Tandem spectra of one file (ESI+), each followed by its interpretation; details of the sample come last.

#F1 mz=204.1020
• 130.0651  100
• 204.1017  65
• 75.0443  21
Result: Composition C12H14NO2+; not identified further. Eluted at 4.5 min.
Fragment ions: 204.1017 = C12H14NO2+ (precursor) | 130.0651 = C9H8N+ loss of C3H6O2 | 75.0443 = C3H7O2+ loss of C9H7N

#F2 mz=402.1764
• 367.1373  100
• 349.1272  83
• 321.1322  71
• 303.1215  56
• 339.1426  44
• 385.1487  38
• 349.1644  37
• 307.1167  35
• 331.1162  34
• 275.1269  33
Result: Likely formula C18H24O9 ([M+NH4]+, ion C18H28NO9+). Eluted at 4.5 min.
Fragment ions: 385.1487 = C18H25O9+ loss of NH3 | 367.1373 = C18H23O8+ loss of H2O + NH3 | 349.1272 = C18H21O7+ loss of 2 H2O + NH3 | 339.1426 = C17H23O7+ loss of CH5NO2 | 321.1322 = C17H21O6+ loss of CH7NO3 | 307.1167 = C16H19O6+ loss of C2H9NO3 | 303.1215 = C17H19O5+ loss of CH9NO4 | 275.1269 = C16H19O4+ loss of C2H9NO5

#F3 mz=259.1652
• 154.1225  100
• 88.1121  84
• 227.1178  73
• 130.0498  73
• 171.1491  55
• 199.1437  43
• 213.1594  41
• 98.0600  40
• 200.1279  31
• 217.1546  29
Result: Likely formula C12H22N2O4 ([M+H]+, ion C12H23N2O4+). Likely class: Carboxylic acids and derivatives. Eluted at 4.5 min.
Ranked candidates for C12H22N2O4 [M+H]+: CCCCCNC(=O)CCC(NC(C)=O)C(=O)O (in silico): 0.09 | CC(=O)NC(CCC(=O)NCCC(C)C)C(=O)O (in silico): 0.04 | other: 0.87
Fragment ions: 217.1546 = C10H21N2O3+ loss of C2H2O | 213.1594 = C11H21N2O2+ loss of CH2O2 | 200.1279 = C10H18NO3+ loss of C2H5NO | 199.1437 = C10H19N2O2+ loss of C2H4O2 | 171.1491 = C9H19N2O+ loss of C3H4O3 | 154.1225 = C9H16NO+ loss of C3H7NO3 | 130.0498 = C5H8NO3+ loss of C7H15NO | 98.0600 = C5H8NO+ loss of C7H15NO3 | 88.1121 = C5H14N+ loss of C7H9NO4

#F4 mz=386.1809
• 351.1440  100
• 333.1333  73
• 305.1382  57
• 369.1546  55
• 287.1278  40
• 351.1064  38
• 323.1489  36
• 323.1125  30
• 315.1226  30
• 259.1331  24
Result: No annotation. Eluted at 4.5 min.

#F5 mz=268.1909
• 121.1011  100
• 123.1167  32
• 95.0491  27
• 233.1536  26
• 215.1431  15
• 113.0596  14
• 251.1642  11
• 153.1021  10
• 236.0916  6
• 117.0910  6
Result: Likely formula C15H22O3 ([M+NH4]+, ion C15H26NO3+). Eluted at 4.6 min.
Fragment ions: 251.1642 = C15H23O3+ loss of NH3 | 233.1536 = C15H21O2+ loss of H2O + NH3 | 215.1431 = C15H19O+ loss of 2 H2O + NH3 | 123.1167 = C9H15+ loss of C6H11NO3 | 121.1011 = C9H13+ loss of C6H13NO3 | 117.0910 = C6H13O2+ loss of C9H13NO | 113.0596 = C6H9O2+ loss of C9H17NO | 95.0491 = C6H7O+ loss of C9H19NO2

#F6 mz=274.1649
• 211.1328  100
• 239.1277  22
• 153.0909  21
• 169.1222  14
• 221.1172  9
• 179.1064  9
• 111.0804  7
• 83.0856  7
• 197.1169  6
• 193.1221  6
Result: Composition C13H24NO5+; not identified further. Eluted at 4.6 min.
Fragment ions: 239.1277 = C13H19O4+ loss of H2O + NH3 | 221.1172 = C13H17O3+ loss of 2 H2O + NH3 | 211.1328 = C12H19O3+ loss of CH5NO2 | 197.1169 = C11H17O3+ loss of C2H7NO2 | 193.1221 = C12H17O2+ loss of CH7NO3 | 179.1064 = C11H15O2+ loss of C2H9NO3 | 169.1222 = C10H17O2+ loss of C3H7NO3 | 153.0909 = C9H13O2+ loss of C4H11NO3 | 111.0804 = C7H11O+ loss of C6H13NO4 | 83.0856 = C6H11+ loss of C7H13NO5

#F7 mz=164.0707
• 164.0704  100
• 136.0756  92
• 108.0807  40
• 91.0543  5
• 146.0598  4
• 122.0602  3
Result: Composition C9H10NO2+; not identified further. Eluted at 4.6 min.
Fragment ions: 164.0704 = C9H10NO2+ (precursor) | 136.0756 = C8H10NO+ loss of CO | 108.0807 = C7H10N+ loss of C2O2 | 91.0543 = C7H7+ loss of C2H3NO2

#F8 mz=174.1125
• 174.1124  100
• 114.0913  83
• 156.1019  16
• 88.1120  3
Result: Likely formula C8H15NO3 ([M+H]+, ion C8H16NO3+). Eluted at 4.6 min.
Ranked candidates for C8H15NO3 [M+H]+: 3-(3-methylbutylamino)-3-oxopropanoic acid, CC(C)CCNC(=O)CC(=O)O: 0.12 | 3-oxo-3-(pentylamino)propanoic acid, CCCCCNC(=O)CC(=O)O: 0.05 | other: 0.83
Fragment ions: 174.1124 = C8H16NO3+ (precursor) | 156.1019 = C8H14NO2+ loss of H2O | 114.0913 = C6H12NO+ loss of C2H4O2

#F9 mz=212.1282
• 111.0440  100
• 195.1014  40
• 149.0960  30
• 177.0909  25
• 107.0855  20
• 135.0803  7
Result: Likely formula C11H14O3 ([M+NH4]+, ion C11H18NO3+). Eluted at 4.6 min.
Fragment ions: 195.1014 = C11H15O3+ loss of NH3 | 177.0909 = C11H13O2+ loss of H2O + NH3 | 149.0960 = C10H13O+ loss of CH5NO2 | 135.0803 = C9H11O+ loss of C2H7NO2 | 111.0440 = C6H7O2+ loss of C5H11NO | 107.0855 = C8H11+ loss of C3H7NO3

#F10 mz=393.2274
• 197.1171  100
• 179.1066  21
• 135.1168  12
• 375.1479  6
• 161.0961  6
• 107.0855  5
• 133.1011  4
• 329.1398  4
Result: Composition C22H33O6+; not identified further. Eluted at 4.6 min.
Fragment ions: 197.1171 = C11H17O3+ loss of C11H16O3 | 179.1066 = C11H15O2+ | 161.0961 = C11H13O+ | 135.1168 = C10H15+ | 133.1011 = C10H13+ | 107.0855 = C8H11+

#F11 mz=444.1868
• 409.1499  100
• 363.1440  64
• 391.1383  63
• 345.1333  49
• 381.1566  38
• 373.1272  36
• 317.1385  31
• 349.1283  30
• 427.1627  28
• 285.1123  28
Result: Composition C20H30NO10+; not identified further. Eluted at 4.6 min.
Fragment ions: 409.1499 = C20H25O9+ loss of H2O + NH3 | 391.1383 = C20H23O8+ loss of 2 H2O + NH3 | 373.1272 = C20H21O7+ loss of H9NO3 | 363.1440 = C19H23O7+ loss of CH7NO3 | 349.1283 = C18H21O7+ loss of C2H9NO3 | 345.1333 = C19H21O6+ loss of CH9NO4 | 317.1385 = C18H21O5+ loss of C2H9NO5 | 285.1123 = C17H17O4+ loss of C3H13NO6

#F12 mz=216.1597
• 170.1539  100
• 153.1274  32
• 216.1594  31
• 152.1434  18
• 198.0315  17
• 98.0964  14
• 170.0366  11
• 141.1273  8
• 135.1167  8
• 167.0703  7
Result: Likely formula C11H21NO3 ([M+H]+, ion C11H22NO3+). Likely class: Carboxylic acids and derivatives. Eluted at 4.6 min.
Fragment ions: 216.1594 = C11H22NO3+ (precursor) | 170.1539 = C10H20NO+ loss of CH2O2 | 153.1274 = C10H17O+ loss of CH5NO2 | 152.1434 = C10H18N+ loss of CH2O2 + H2O | 141.1273 = C9H17O+ loss of C2H5NO2 | 135.1167 = C10H15+ loss of CH7NO3 | 98.0964 = C6H12N+ loss of C5H10O3

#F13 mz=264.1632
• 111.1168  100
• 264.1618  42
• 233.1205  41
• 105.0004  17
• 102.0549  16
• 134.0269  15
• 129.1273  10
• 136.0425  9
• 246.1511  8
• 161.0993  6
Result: Likely formula C12H25NO3S ([M+H]+, ion C12H26NO3S+). Likely class: Carboxylic acids and derivatives. Eluted at 4.7 min.
Fragment ions: 264.1618 = C12H26NO3S+ (precursor) | 233.1205 = C11H21O3S+ loss of CH5N | 161.0993 = C8H17OS+ loss of C4H9NO2 | 136.0425 = C4H10NO2S+ loss of C8H16O | 134.0269 = C4H8NO2S+ loss of C8H18O | 129.1273 = C8H17O+ loss of C4H9NO2S | 111.1168 = C8H15+ loss of C4H11NO3S | 105.0004 = C3H5O2S+ loss of C9H21NO | 102.0549 = C4H8NO2+ loss of C8H18OS

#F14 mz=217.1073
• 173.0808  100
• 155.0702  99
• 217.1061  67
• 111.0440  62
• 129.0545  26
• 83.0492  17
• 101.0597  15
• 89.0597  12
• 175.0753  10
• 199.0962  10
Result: Composition C10H17O5+; not identified further. Eluted at 4.7 min.
Fragment ions: 217.1061 = C10H17O5+ (precursor) | 199.0962 = C10H15O4+ loss of H2O | 173.0808 = C8H13O4+ loss of C2H4O | 155.0702 = C8H11O3+ loss of C2H6O2 | 129.0545 = C6H9O3+ loss of C4H8O2 | 111.0440 = C6H7O2+ loss of C4H10O3 | 101.0597 = C5H9O2+ loss of C5H8O3 | 89.0597 = C4H9O2+ loss of C6H8O3 | 83.0492 = C5H7O+ loss of C5H10O4

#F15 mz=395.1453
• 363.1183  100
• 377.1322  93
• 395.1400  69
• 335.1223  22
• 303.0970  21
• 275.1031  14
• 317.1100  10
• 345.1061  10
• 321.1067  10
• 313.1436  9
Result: Unassigned. Eluted at 4.7 min.

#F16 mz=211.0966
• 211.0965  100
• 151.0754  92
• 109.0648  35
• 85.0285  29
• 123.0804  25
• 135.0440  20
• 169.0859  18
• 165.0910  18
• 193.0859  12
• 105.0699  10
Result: Likely formula C11H14O4 ([M+H]+, ion C11H15O4+). Eluted at 4.7 min.
Fragment ions: 211.0965 = C11H15O4+ (precursor) | 193.0859 = C11H13O3+ loss of H2O | 169.0859 = C9H13O3+ loss of C2H2O | 165.0910 = C10H13O2+ loss of CH2O2 | 151.0754 = C9H11O2+ loss of C2H4O2 | 135.0440 = C8H7O2+ loss of C3H8O2 | 123.0804 = C8H11O+ loss of C3H4O3 | 109.0648 = C7H9O+ loss of C4H6O3 | 105.0699 = C8H9+ loss of C3H6O4 | 85.0285 = C4H5O2+ loss of C7H10O2

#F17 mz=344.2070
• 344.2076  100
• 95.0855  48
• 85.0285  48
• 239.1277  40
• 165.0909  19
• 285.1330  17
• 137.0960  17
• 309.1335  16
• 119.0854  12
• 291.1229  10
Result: Lipid: CAR 10:2;O2 (C17H29NO6, [M+H]+). The places of the oxygens and of any double bond are not determined. Eluted at 4.7 min.
Fragment ions: 344.2076 = C17H30NO6+ (precursor) | 285.1330 = C14H21O6+ loss of C3H9N | 239.1277 = C13H19O4+ loss of C4H11NO2 | 165.0909 = C10H13O2+ loss of C7H17NO4 | 137.0960 = C9H13O+ | 119.0854 = C9H11+ | 95.0855 = C7H11+ | 85.0285 = C4H5O2+

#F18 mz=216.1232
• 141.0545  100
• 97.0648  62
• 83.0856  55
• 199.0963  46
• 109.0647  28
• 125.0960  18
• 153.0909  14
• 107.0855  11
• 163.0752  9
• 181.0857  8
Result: Likely formula C10H14O4 ([M+NH4]+, ion C10H18NO4+). Eluted at 4.7 min.
Fragment ions: 199.0963 = C10H15O4+ loss of NH3 | 181.0857 = C10H13O3+ loss of H2O + NH3 | 163.0752 = C10H11O2+ loss of 2 H2O + NH3 | 153.0909 = C9H13O2+ loss of CH5NO2 | 141.0545 = C7H9O3+ loss of C3H9NO | 125.0960 = C8H13O+ loss of C2H5NO3 | 109.0647 = C7H9O+ loss of C3H9NO3 | 107.0855 = C8H11+ loss of C2H7NO4 | 97.0648 = C6H9O+ loss of C4H9NO3 | 83.0856 = C6H11+ loss of C4H7NO4

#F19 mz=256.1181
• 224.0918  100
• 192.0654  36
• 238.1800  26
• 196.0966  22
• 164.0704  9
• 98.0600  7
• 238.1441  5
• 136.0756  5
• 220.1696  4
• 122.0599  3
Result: Likely formula C12H17NO5 ([M+H]+, ion C12H18NO5+). Eluted at 4.8 min.
Ranked candidates for C12H17NO5 [M+H]+: COC(=O)CCC1(C)C=C(CC(=O)OC)NC1=O: 0.08 | COC(=O)C=C1CNC(=O)C1(C)CCC(=O)OC: 0.06 | COC(=O)CCC1C(=O)NC2(C)OC(=O)CC12C: 0.04 | other: 0.82
Fragment ions: 224.0918 = C11H14NO4+ loss of CH4O | 196.0966 = C10H14NO3+ loss of C2H4O2 | 192.0654 = C10H10NO3+ loss of C2H8O2 | 164.0704 = C9H10NO2+ loss of C3H8O3 | 136.0756 = C8H10NO+ loss of C4H8O4 | 98.0600 = C5H8NO+ loss of C7H10O4

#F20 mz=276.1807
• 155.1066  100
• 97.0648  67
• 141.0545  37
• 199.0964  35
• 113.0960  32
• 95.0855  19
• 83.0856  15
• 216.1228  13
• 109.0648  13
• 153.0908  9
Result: Likely formula C13H22O5 ([M+NH4]+, ion C13H26NO5+). Eluted at 4.8 min.
Fragment ions: 216.1228 = C10H18NO4+ loss of C3H8O | 199.0964 = C10H15O4+ loss of C3H11NO | 155.1066 = C9H15O2+ loss of C4H11NO3 | 141.0545 = C7H9O3+ loss of C6H17NO2 | 113.0960 = C7H13O+ loss of C6H13NO4 | 109.0648 = C7H9O+ loss of C6H17NO4 | 97.0648 = C6H9O+ loss of C7H17NO4 | 95.0855 = C7H11+ loss of C6H15NO5 | 83.0856 = C6H11+ loss of C7H15NO5

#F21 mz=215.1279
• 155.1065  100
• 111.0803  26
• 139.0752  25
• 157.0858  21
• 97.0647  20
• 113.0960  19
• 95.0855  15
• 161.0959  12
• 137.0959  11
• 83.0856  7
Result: Composition C11H19O4+; not identified further. Likely class: Keto acids and derivatives. Eluted at 4.8 min.
Fragment ions: 161.0959 = C11H13O+ loss of 3 H2O | 157.0858 = C8H13O3+ loss of C3H6O | 155.1065 = C9H15O2+ loss of C2H4O2 | 139.0752 = C8H11O2+ loss of C3H8O2 | 137.0959 = C9H13O+ loss of C2H6O3 | 113.0960 = C7H13O+ loss of C4H6O3 | 111.0803 = C7H11O+ loss of C4H8O3 | 97.0647 = C6H9O+ loss of C5H10O3 | 95.0855 = C7H11+ loss of C4H8O4 | 83.0856 = C6H11+ loss of C5H8O4

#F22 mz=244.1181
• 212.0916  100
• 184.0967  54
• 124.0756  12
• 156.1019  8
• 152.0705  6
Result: Composition C11H18NO5+; not identified further. Likely class: Carboxylic acids and derivatives. Eluted at 4.8 min.
Fragment ions: 212.0916 = C10H14NO4+ loss of CH4O | 184.0967 = C9H14NO3+ loss of C2H4O2 | 156.1019 = C8H14NO2+ loss of C3H4O3 | 152.0705 = C8H10NO2+ loss of C3H8O3 | 124.0756 = C7H10NO+ loss of C4H8O4

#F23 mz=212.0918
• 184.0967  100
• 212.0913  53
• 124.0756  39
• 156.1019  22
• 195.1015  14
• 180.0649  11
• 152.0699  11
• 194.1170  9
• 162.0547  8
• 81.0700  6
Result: Composition C10H14NO4+; not identified further. Eluted at 4.8 min.
Fragment ions: 212.0913 = C10H14NO4+ (precursor) | 184.0967 = C9H14NO3+ loss of CO | 180.0649 = C9H10NO3+ loss of CH4O | 162.0547 = C9H8NO2+ loss of CH6O2 | 156.1019 = C8H14NO2+ loss of C2O2 | 152.0699 = C8H10NO2+ loss of C2H4O2 | 124.0756 = C7H10NO+ loss of C3H4O3 | 81.0700 = C6H9+ loss of C4H5NO4

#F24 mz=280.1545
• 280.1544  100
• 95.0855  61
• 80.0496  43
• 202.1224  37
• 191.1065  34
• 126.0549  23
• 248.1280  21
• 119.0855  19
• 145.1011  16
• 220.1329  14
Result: Composition C15H22NO4+; not identified further. Eluted at 4.9 min.
Fragment ions: 280.1544 = C15H22NO4+ (precursor) | 248.1280 = C14H18NO3+ loss of CH4O | 220.1329 = C13H18NO2+ loss of C2H4O2 | 202.1224 = C13H16NO+ loss of C2H6O3 | 191.1065 = C12H15O2+ loss of C3H7NO2 | 145.1011 = C11H13+ loss of C4H9NO4 | 126.0549 = C6H8NO2+ loss of C9H14O2 | 119.0855 = C9H11+ loss of C6H11NO4 | 95.0855 = C7H11+ loss of C8H11NO4 | 80.0496 = C5H6N+

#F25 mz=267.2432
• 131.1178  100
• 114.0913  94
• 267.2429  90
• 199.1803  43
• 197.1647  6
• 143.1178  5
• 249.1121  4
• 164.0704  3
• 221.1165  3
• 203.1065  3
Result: Likely formula C16H30N2O ([M+H]+, ion C16H31N2O+). Eluted at 4.9 min.
Fragment ions: 267.2429 = C16H31N2O+ (precursor) | 199.1803 = C11H23N2O+ loss of C5H8 | 197.1647 = C11H21N2O+ loss of C5H10 | 143.1178 = C7H15N2O+ loss of C9H16 | 131.1178 = C6H15N2O+ loss of C10H16 | 114.0913 = C6H12NO+ loss of C10H19N

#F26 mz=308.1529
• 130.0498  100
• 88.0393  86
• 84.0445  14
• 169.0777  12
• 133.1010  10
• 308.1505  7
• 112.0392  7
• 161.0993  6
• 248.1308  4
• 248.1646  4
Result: Best formula C13H25NO5S as [M+H]+; not identified further. Eluted at 4.9 min.
Fragment ions: 308.1505 = C13H26NO5S+ (precursor) | 248.1308 = C11H22NO3S+ loss of C2H4O2 | 161.0993 = C8H17OS+ loss of C5H9NO4 | 133.1010 = C10H13+ loss of C3H13NO5S | 130.0498 = C5H8NO3+ loss of C8H18O2S | 112.0392 = C5H6NO2+ loss of C8H20O3S | 88.0393 = C3H6NO2+ | 84.0445 = C4H6NO+

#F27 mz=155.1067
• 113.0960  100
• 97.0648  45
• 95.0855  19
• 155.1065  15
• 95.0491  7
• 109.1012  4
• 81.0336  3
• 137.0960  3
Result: Composition C9H15O2+; not identified further. May be an in-source fragment. Eluted at 5.0 min.
Fragment ions: 155.1065 = C9H15O2+ (precursor) | 113.0960 = C7H13O+ loss of C2H2O | 109.1012 = C8H13+ loss of CH2O2 | 97.0648 = C6H9O+ loss of C3H6O | 95.0855 = C7H11+ loss of C2H4O2 | 95.0491 = C6H7O+ loss of C3H8O

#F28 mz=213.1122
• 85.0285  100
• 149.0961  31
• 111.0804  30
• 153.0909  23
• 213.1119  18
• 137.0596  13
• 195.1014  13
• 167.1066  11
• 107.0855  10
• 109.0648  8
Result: Composition C11H17O4+; not identified further. Eluted at 5.0 min.
Fragment ions: 213.1119 = C11H17O4+ (precursor) | 195.1014 = C11H15O3+ loss of H2O | 167.1066 = C10H15O2+ loss of CH2O2 | 153.0909 = C9H13O2+ loss of C2H4O2 | 149.0961 = C10H13O+ loss of CH2O2 + H2O | 137.0596 = C8H9O2+ loss of C3H8O2 | 111.0804 = C7H11O+ loss of C4H6O3 | 109.0648 = C7H9O+ loss of C4H8O3 | 107.0855 = C8H11+ loss of C3H6O4 | 85.0285 = C4H5O2+ loss of C7H12O2

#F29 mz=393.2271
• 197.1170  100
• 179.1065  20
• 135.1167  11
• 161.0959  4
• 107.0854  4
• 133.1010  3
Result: Composition C22H33O6+; not identified further. Eluted at 5.0 min.
Fragment ions: 197.1170 = C11H17O3+ loss of C11H16O3 | 179.1065 = C11H15O2+ | 135.1167 = C10H15+

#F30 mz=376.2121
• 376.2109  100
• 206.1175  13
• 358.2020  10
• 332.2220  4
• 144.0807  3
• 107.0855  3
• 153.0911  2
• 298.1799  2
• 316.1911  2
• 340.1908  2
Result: Likely formula C21H29NO5 ([M+H]+, ion C21H30NO5+). Eluted at 5.0 min.
Fragment ions: 376.2109 = C21H30NO5+ (precursor) | 358.2020 = C21H28NO4+ loss of H2O | 340.1908 = C21H26NO3+ loss of 2 H2O | 332.2220 = C20H30NO3+ loss of CO2 | 316.1911 = C19H26NO3+ loss of C2H4O2 | 298.1799 = C19H24NO2+ loss of C2H6O3 | 206.1175 = C12H16NO2+ loss of C9H14O3 | 153.0911 = C9H13O2+ | 144.0807 = C10H10N+ | 107.0855 = C8H11+

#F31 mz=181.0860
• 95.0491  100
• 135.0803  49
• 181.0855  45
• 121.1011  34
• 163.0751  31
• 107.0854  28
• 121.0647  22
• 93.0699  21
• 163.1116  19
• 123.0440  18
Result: Composition C10H13O3+; not identified further. Eluted at 5.1 min.
Fragment ions: 181.0855 = C10H13O3+ (precursor) | 163.0751 = C10H11O2+ loss of H2O | 135.0803 = C9H11O+ loss of CH2O2 | 123.0440 = C7H7O2+ loss of C3H6O | 121.0647 = C8H9O+ loss of C2H4O2 | 107.0854 = C8H11+ loss of C2H2O3 | 95.0491 = C6H7O+ loss of C4H6O2 | 93.0699 = C7H9+ loss of C3H4O3

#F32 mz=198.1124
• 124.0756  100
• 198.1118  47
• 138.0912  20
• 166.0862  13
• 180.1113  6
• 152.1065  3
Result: Likely formula C10H15NO3 ([M+H]+, ion C10H16NO3+). Eluted at 5.1 min.
Fragment ions: 198.1118 = C10H16NO3+ (precursor) | 166.0862 = C9H12NO2+ loss of CH4O | 138.0912 = C8H12NO+ loss of C2H4O2 | 124.0756 = C7H10NO+ loss of C3H6O2

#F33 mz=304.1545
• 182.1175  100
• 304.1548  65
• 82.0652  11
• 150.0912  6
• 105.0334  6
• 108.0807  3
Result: Neutral formula C17H21NO4 ([M+H]+); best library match Cocaine, SMILES COC(=O)C1C(OC(=O)c2ccccc2)CC2CCC1N2C. Class: Benzenoids > Benzene and substituted derivatives. Eluted at 5.1 min.
Fragment ions: 304.1548 = C17H22NO4+ (precursor) | 182.1175 = C10H16NO2+ (*C1CC2CCC(C1C(=O)OC)N2C) | 150.0912 = C9H12NO+ loss of C8H10O3 | 108.0807 = C7H10N+ loss of C10H12O4 | 105.0334 = C7H5O+ benzoyl | 82.0652 = C5H8N+

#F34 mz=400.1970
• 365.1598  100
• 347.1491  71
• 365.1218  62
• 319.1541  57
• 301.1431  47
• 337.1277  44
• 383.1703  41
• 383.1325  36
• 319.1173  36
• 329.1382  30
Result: Likely formula C19H26O8 ([M+NH4]+, ion C19H30NO8+). Eluted at 5.1 min.
Fragment ions: 383.1703 = C19H27O8+ loss of NH3 | 365.1598 = C19H25O7+ loss of H2O + NH3 | 347.1491 = C19H23O6+ loss of 2 H2O + NH3 | 337.1277 = C17H21O7+ loss of C2H9NO | 329.1382 = C19H21O5+ loss of H9NO3 | 319.1541 = C18H23O5+ loss of CH7NO3 | 319.1173 = C17H19O6+ loss of C2H11NO2 | 301.1431 = C18H21O4+ loss of CH9NO4

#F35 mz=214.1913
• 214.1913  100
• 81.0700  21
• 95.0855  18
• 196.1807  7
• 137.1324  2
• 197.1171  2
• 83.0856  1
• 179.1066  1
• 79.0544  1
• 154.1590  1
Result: Likely formula C11H23N3O ([M+H]+, ion C11H24N3O+). Eluted at 5.1 min.
Ranked candidates for C11H23N3O [M+H]+: CCCCC(O)CC=CCCNC(=N)N (in silico): 0.08 | NC(N)=NCCCC(O)C1CCCCC1 (in silico): 0.03 | other: 0.89
Fragment ions: 214.1913 = C11H24N3O+ (precursor) | 196.1807 = C11H22N3+ loss of H2O | 137.1324 = C10H17+ loss of CH7N3O | 95.0855 = C7H11+ loss of C4H13N3O | 83.0856 = C6H11+ loss of C5H13N3O | 81.0700 = C6H9+ loss of C5H15N3O | 79.0544 = C6H7+ loss of C5H17N3O

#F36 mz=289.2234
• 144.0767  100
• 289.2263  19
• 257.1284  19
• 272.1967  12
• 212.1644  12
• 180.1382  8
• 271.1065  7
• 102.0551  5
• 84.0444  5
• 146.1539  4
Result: Ion formula probably C13H29N4O3+. Eluted at 5.1 min.
Fragment ions: 289.2263 = C13H29N4O3+ (precursor) | 272.1967 = C13H26N3O3+ loss of NH3 | 212.1644 = C12H22NO2+ loss of CH7N3O | 180.1382 = C11H18NO+ loss of C2H11N3O2 | 146.1539 = C8H20NO+ loss of C5H9N3O2 | 144.0767 = C5H10N3O2+ loss of C8H19NO | 102.0551 = C4H8NO2+ loss of C9H21N3O | 84.0444 = C4H6NO+

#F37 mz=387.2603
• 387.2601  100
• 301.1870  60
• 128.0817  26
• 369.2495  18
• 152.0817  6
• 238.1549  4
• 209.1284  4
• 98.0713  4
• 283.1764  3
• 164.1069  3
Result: Likely formula C18H34N4O5 ([M+H]+, ion C18H35N4O5+). Eluted at 5.1 min.
Fragment ions: 387.2601 = C18H35N4O5+ (precursor) | 369.2495 = C18H33N4O4+ loss of H2O | 301.1870 = C13H25N4O4+ loss of C5H10O | 283.1764 = C13H23N4O3+ loss of C5H12O2 | 238.1549 = C12H20N3O2+ loss of C6H15NO3 | 209.1284 = C11H17N2O2+ loss of C7H18N2O3 | 164.1069 = C10H14NO+ | 152.0817 = C7H10N3O+ | 128.0817 = C5H10N3O+ | 98.0713 = C4H8N3+

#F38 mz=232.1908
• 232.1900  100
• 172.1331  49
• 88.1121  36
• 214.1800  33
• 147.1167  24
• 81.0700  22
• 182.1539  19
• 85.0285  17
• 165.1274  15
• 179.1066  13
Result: Composition C12H26NO3+; not identified further. Eluted at 5.1 min.
Fragment ions: 232.1900 = C12H26NO3+ (precursor) | 214.1800 = C12H24NO2+ loss of H2O | 182.1539 = C11H20NO+ loss of CH6O2 | 172.1331 = C9H18NO2+ loss of C3H8O | 165.1274 = C11H17O+ loss of CH9NO2 | 147.1167 = C11H15+ loss of CH11NO3 | 88.1121 = C5H14N+ loss of C7H12O3 | 85.0285 = C4H5O2+ loss of C8H21NO | 81.0700 = C6H9+ loss of C6H17NO3

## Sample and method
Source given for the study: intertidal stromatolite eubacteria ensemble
Acquired on: Q Exactive
Preparation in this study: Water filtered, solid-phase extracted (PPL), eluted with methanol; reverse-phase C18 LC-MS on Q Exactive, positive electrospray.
Sample metadata: site: S9; material: pool water (dissolved organic matter); extract: methanol (100%); setting: marine water; method: C18 reverse phase, positive ESI, Q Exactive
Title: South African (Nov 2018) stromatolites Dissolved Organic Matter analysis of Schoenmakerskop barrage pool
